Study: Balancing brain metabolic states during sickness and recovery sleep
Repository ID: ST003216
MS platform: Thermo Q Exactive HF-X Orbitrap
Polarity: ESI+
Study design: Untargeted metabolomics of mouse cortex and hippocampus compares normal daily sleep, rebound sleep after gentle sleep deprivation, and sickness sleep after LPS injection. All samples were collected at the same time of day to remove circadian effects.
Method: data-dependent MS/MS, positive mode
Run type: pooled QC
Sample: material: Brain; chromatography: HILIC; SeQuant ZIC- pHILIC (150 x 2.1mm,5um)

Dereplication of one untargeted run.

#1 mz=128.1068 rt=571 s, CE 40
57.0446 13
58.0652 68 C3H8N+ (C4H6O lost)
60.0444 257 C2H6NO+ (C5H8 lost)
69.0698 250 C5H9+ (C2H5NO lost)
82.0650 17 C5H8N+ (C2H6O lost)
100.0753 53 C5H10NO+ (C2H4 lost)
128.1067 999 C7H14NO+ precursor
Call: Composition C7H14NO+; not identified further.

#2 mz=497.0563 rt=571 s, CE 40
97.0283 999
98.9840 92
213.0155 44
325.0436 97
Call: No confident match or formula.

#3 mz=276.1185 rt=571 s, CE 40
84.0443 977 C4H6NO+
85.0475 507
101.0709 84 C4H9N2O+
102.0546 48 C4H8NO2+
102.0741 65
130.0497 999 C5H8NO3+
131.0535 787
147.0764 579 C5H11N2O3+
148.0801 518
169.0686 82
196.0787 40
202.9581 108
235.1879 83
258.9834 96
260.0964 49
Call: Composition C10H18N3O6+; not identified further. Likely class: Carboxylic acids and derivatives.

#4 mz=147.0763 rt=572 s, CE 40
84.0443 999 C4H6NO+ (CH5NO2 lost)
85.0475 60
102.0548 280 C4H8NO2+ (CH3NO lost)
130.0499 246 C5H8NO3+ (NH3 lost)
131.0529 62
Call: Glutamine, C5H10N2O3, [M+H]+, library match (level 2). SMILES NC(=O)CCC(N)C(=O)O. Compound class: Organic acids and derivatives / Carboxylic acids and derivatives. Possibly an in-source product of 3.

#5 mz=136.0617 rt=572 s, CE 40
73.9192 6
91.0543 6
92.9692 7
94.0400 13 C4H4N3+ (CH2N2 lost)
108.0440 7
109.0107 15
119.0351 42 C5H3N4+ (NH3 lost)
136.0617 999 C5H6N5+ precursor
Call: Composition C5H6N5+; not identified further. Likely class: Imidazopyrimidines. May be an in-source fragment.

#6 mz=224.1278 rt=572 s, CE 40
58.0653 71 C3H8N+
60.0808 48 C3H10N+
77.0384 29 C6H5+
79.0541 151 C6H7+
91.0541 109 C7H7+
93.0698 488 C7H9+
95.0490 31 C6H7O+
95.0602 23
110.0710 26
119.0491 54 C8H7O+
121.0647 195 C8H9O+
149.0229 52
150.0265 103
165.0546 337 C9H9O3+ (C3H9N lost)
178.0576 28
224.1277 999 C12H18NO3+ precursor
Call: Composition C12H18NO3+; not identified further.
Possible structures for C12H18NO3 [M]+ (probability): 10% tyrosine betaine, C[N+](C)(C)C(Cc1ccc(O)cc1)C(=O)O; 5% C[N+](C)(C)CC(OC(=O)O)c1ccccc1 (in silico); 85% not listed

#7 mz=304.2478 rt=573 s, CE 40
55.0543 53 C4H7+
69.0699 546 C5H9+
83.0856 43 C6H11+
111.1167 999 C8H15+
199.1690 325 C12H23O2+
202.2539 47
Call: Composition C16H34NO4+; not identified further. Likely class: Carboxylic acids and derivatives.

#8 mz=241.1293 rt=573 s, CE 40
86.0601 120 C4H8NO+ (*C(=O)CCCN)
95.0603 135 C5H7N2+
110.0712 987 C5H8N3+ histidine immonium
125.1071 115 C7H13N2+
156.0766 999 C6H10N3O2+ (*NC(Cc1cnc[nH]1)C(=O)O)
171.1127 154 C8H15N2O2+ (C2H2N2O lost)
Call: C10H16N4O3, seen as [M+H]+; assigned to Homocarnosine, NCCCC(=O)NC(Cc1cnc[nH]1)C(=O)O. Likely class: Peptidomimetics.
Possible structures for C10H16N4O3 [M+H]+ (probability): 96% Homocarnosine, NCCCC(=O)NC(Cc1cnc[nH]1)C(=O)O; 4% not listed

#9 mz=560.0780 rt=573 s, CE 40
97.0283 71 C5H5O2+
136.0617 999 C5H6N5+
348.0701 194 C10H15N5O7P+
428.0360 60 C10H16N5O10P2+
Call: Adenosine 5'-diphosphoribose, Nc1ncnc2c1ncn2C1OC(COP(=O)(O)OP(=O)(O)OCC(O)C(O)C(O)C=O)C(O)C1O or a close isomer (C15H23N5O14P2, [M+H]+). Likely class: Purine nucleotides.
Possible structures for C15H23N5O14P2 [M+H]+ (probability): 13% Adenosine 5'-diphosphoribose, Nc1ncnc2c1ncn2C1OC(COP(=O)(O)OP(=O)(O)OCC2OC(O)C(O)C2O)C(O)C1O; 87% not listed

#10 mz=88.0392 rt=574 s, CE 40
53.9419 95
60.0444 999 C2H6NO+ (CO lost)
70.0286 389 C3H4NO+ (H2O lost)
70.0651 965
88.0392 764 C3H6NO2+ precursor
Call: C3H6NO2+; most likely C3H5NO2 as [M+H]+. No structure assigned.
Possible structures for C3H5NO2 [M+H]+ (probability): 15% Dehydroalanine, C=C(N)C(=O)O; 15% 2-Oxazolidinone, O=C1NCCO1; 3% aziridine-2-carboxylic acid, O=C(O)C1CN1; 67% not listed

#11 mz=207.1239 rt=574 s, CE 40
73.0648 59 C4H9O+
83.0602 321 C4H7N2+
84.0443 48 C4H6NO+
124.0868 310 C6H10N3+ (C4H5NO lost)
137.0959 55
148.0866 265 C8H10N3+ (C2H5NO lost)
165.1134 999 C8H13N4+ (C2H2O lost)
166.0972 195 C8H12N3O+ (C2H3N lost)
207.1239 357 C10H15N4O+ precursor
Call: Composition C10H15N4O+; not identified further.

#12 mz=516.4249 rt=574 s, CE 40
57.0699 485 C4H9+
67.0543 117 C5H7+
71.0855 122 C5H11+
83.9618 96
127.1116 144 C8H15O+
228.9957 196
304.2825 145
327.2530 583 C19H35O4+
355.2832 999 C21H39O4+
499.7615 100
Call: Composition C29H58NO6+; not identified further. Likely class: Glycerolipids.

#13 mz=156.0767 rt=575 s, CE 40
83.0603 61 C4H7N2+ (*Cc1cnc[nH]1)
95.0603 63 C5H7N2+ (CH3NO2 lost)
110.0711 999 C5H8N3+ histidine immonium
156.0766 218 C6H10N3O2+ precursor
Call: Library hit: histidine; C6H9N3O2; [M+H]+; NC(Cc1cnc[nH]1)C(=O)O. Belongs to Carboxylic acids and derivatives. Co-elutes with 8, which gives this ion as a fragment: possibly formed in the source.

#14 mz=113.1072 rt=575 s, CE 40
70.0650 999 C4H8N+ (C2H5N lost)
96.0806 638 C6H10N+ (NH3 lost)
113.1072 423 C6H13N2+ precursor
Call: Composition C6H13N2+; not identified further.

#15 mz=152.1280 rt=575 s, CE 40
59.0492 999 C3H7O+ (C3H11NO2 lost)
73.0647 150 C4H9O+ (C2H9NO2 lost)
89.0595 63 C4H9O2+ (C2H9NO lost)
117.0909 76 C6H13O2+ (H2O + NH3 lost)
135.1015 79 C6H15O3+ (NH3 lost)
Call: C6H18NO3+; most likely C6H14O3 as [M+NH4]+. No structure assigned. Likely class: Organooxygen compounds.

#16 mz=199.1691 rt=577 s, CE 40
55.0542 112 C4H7+
57.0700 44 C4H9+
69.0698 999 C5H9+
71.0492 56 C4H7O+
74.0967 43
83.0854 55 C6H11+
101.0405 49
111.0439 53
111.1167 726 C8H15+ (C4H8O2 lost)
116.9620 110
134.9718 60
158.1540 43
Call: Composition C12H23O2+; not identified further.

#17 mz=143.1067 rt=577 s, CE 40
55.0543 507 C4H7+ (C4H8O2 lost)
59.0492 530 C3H7O+ (C5H8O lost)
60.0184 104
71.0492 161 C4H7O+ (C4H8O lost)
72.9449 111
73.0645 125 C4H9O+ (C4H6O lost)
83.0853 389 C6H11+ (C2H4O2 lost)
85.0647 217 C5H9O+ (C3H6O lost)
97.0649 152 C6H9O+ (C2H6O lost)
97.1011 999 C7H13+ (CH2O2 lost)
107.0847 134 C8H11+ (2 H2O lost)
125.0955 181 C8H13O+ (H2O lost)
143.1061 490 C8H15O2+ precursor
Call: C8H15O2+; most likely C8H14O2 as [M+H]+. No structure assigned.

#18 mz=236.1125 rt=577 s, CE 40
74.0597 258
127.0475 108
159.0648 999 C7H11O4+ (C2H7NO2 lost)
Call: Composition C9H18NO6+; not identified further.

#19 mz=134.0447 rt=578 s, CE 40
70.0284 74 C3H4NO+ (CH2O2 + H2O lost)
74.0236 999 C2H4NO2+ (C2H4O2 lost)
74.0600 73
86.0961 47
88.0392 785 C3H6NO2+ (CH2O2 lost)
116.0340 120 C4H6NO3+ (H2O lost)
134.0449 68 C4H8NO4+ precursor
Call: Composition C4H8NO4+; not identified further. Likely class: Carboxylic acids and derivatives.

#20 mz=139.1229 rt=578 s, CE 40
69.0335 30
70.0651 31 C4H8N+ (C4H7N lost)
77.0274 13
81.0699 18 C6H9+ (C2H6N2 lost)
83.0490 16
84.0807 14 C5H10N+ (C3H5N lost)
93.0700 18 C7H9+ (CH6N2 lost)
95.0850 12 C7H11+ (CH4N2 lost)
97.0646 22
97.0760 35 C5H9N2+ (C3H6 lost)
98.0962 66 C6H12N+ (C2H3N lost)
110.0837 15
111.0554 18
111.0915 110 C6H11N2+ (C2H4 lost)
121.0390 46
121.1011 14
122.0962 13 C8H12N+ (NH3 lost)
139.1229 999 C8H15N2+ precursor
Call: Composition C8H15N2+; not identified further.

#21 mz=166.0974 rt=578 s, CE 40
73.0647 141 C4H9O+ (C4H3N3 lost)
74.0601 71 C3H8NO+ (C5H4N2 lost)
87.0440 44
120.0808 73
123.0790 42
124.0869 999 C6H10N3+ (C2H2O lost)
125.0001 133
125.0713 60 C6H9N2O+ (C2H3N lost)
149.0712 55 C8H9N2O+ (NH3 lost)
166.0971 407 C8H12N3O+ precursor
Call: Best ion formula, uncertain: C8H12N3O+.

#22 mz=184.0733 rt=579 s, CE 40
60.0809 70 C3H10N+
71.0728 28
86.0963 497 C5H12N+ (H3PO4 lost)
98.9840 77 H4O4P+ (C5H11N lost)
104.1071 22 C5H14NO+ (HPO3 lost)
124.9998 475 C2H6O4P+ (C3H9N lost)
184.0732 999 C5H15NO4P+ precursor
Call: Composition C5H15NO4P+; not identified further.

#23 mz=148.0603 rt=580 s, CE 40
84.0443 999 C4H6NO+ (CH2O2 + H2O lost)
85.0476 56
100.0756 42
102.0548 266 C4H8NO2+ (CH2O2 lost)
130.0498 218 C5H8NO3+ (H2O lost)
148.0598 78 C5H10NO4+ precursor
Call: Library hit: glutamic acid; C5H9NO4; [M+H]+; NC(CCC(=O)O)C(=O)O. (Carboxylic acids and derivatives)

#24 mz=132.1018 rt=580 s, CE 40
70.0650 49 C4H8N+ (C2H6O2 lost)
87.0552 41
88.0757 56 C4H10NO+ (C2H4O lost)
90.0548 999 C3H8NO2+ (C3H6 lost)
114.0912 103 C6H12NO+ (H2O lost)
132.1016 485 C6H14NO2+ precursor
Call: C6H14NO2+; most likely C6H13NO2 as [M+H]+. No structure assigned. Likely class: Carboxylic acids and derivatives.
Possible structures for C6H13NO2 [M+H]+ (probability): 5% 2-(propan-2-ylamino)propanoic acid, CC(C)NC(C)C(=O)O; 5% Leucine, CC(C)CC(N)C(=O)O; 90% not listed

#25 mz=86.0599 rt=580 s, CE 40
68.0494 13 C4H6N+ (H2O lost)
69.0334 224 C4H5O+ (NH3 lost)
71.0729 22
86.0599 999 C4H8NO+ precursor
Call: Composition C4H8NO+; not identified further. May be an in-source fragment.

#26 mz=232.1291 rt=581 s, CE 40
69.0334 76 C4H5O+
84.0443 643 C4H6NO+
86.0599 224 C4H8NO+
101.0707 203 C4H9N2O+
104.0704 50 C4H10NO2+
106.0647 59 C7H8N+
124.0756 127 C7H10NO+
127.1119 41 C8H15O+
130.0497 999 C5H8NO3+
134.0599 250 C8H8NO+ (CH10N2O3 lost)
147.0762 697 C5H11N2O3+ (C4H7NO lost)
152.0702 127 C8H10NO2+ (CH8N2O2 lost)
170.0804 57 C8H12NO3+ (CH6N2O lost)
198.0758 545
215.1025 346 C9H15N2O4+ (NH3 lost)
232.1299 281 C9H18N3O4+ precursor
Call: C9H18N3O4+; most likely C9H17N3O4 as [M+H]+. No structure assigned.
Possible structures for C9H17N3O4 [M+H]+ (probability): 22% 5-amino-2-(4-aminobutanoylamino)-5-oxopentanoic acid, NCCCC(=O)NC(CCC(N)=O)C(=O)O (in silico); 78% not listed

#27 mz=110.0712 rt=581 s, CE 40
56.0496 43 C3H6N+ (C2H2N2 lost)
81.0445 21 C4H5N2+ (CH3N lost)
82.0522 22
83.0602 434 C4H7N2+ (HCN lost)
93.0446 343 C5H5N2+ (NH3 lost)
110.0712 999 C5H8N3+ precursor
Call: Composition C5H8N3+; not identified further.

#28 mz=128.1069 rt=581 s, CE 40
58.0652 58 C3H8N+ (C4H6O lost)
60.0444 220 C2H6NO+ (C5H8 lost)
69.0698 275 C5H9+ (C2H5NO lost)
100.0757 66 C5H10NO+ (C2H4 lost)
128.1068 999 C7H14NO+ precursor
Call: Composition C7H14NO+; not identified further.

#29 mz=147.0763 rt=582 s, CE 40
56.0496 45 C3H6N+ (C2H5NO3 lost)
84.0443 999 C4H6NO+ (CH5NO2 lost)
102.0541 46 C4H8NO2+ (CH3NO lost)
123.9644 46
130.0498 789 C5H8NO3+ (NH3 lost)
147.0779 53 C5H11N2O3+ precursor
Call: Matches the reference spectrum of Glutamine. Formula C5H10N2O3, ion [M+H]+, structure C(=O)(O)C(N)CCC(N)=O. (Carboxylic acids and derivatives) Possibly an in-source product of 26.
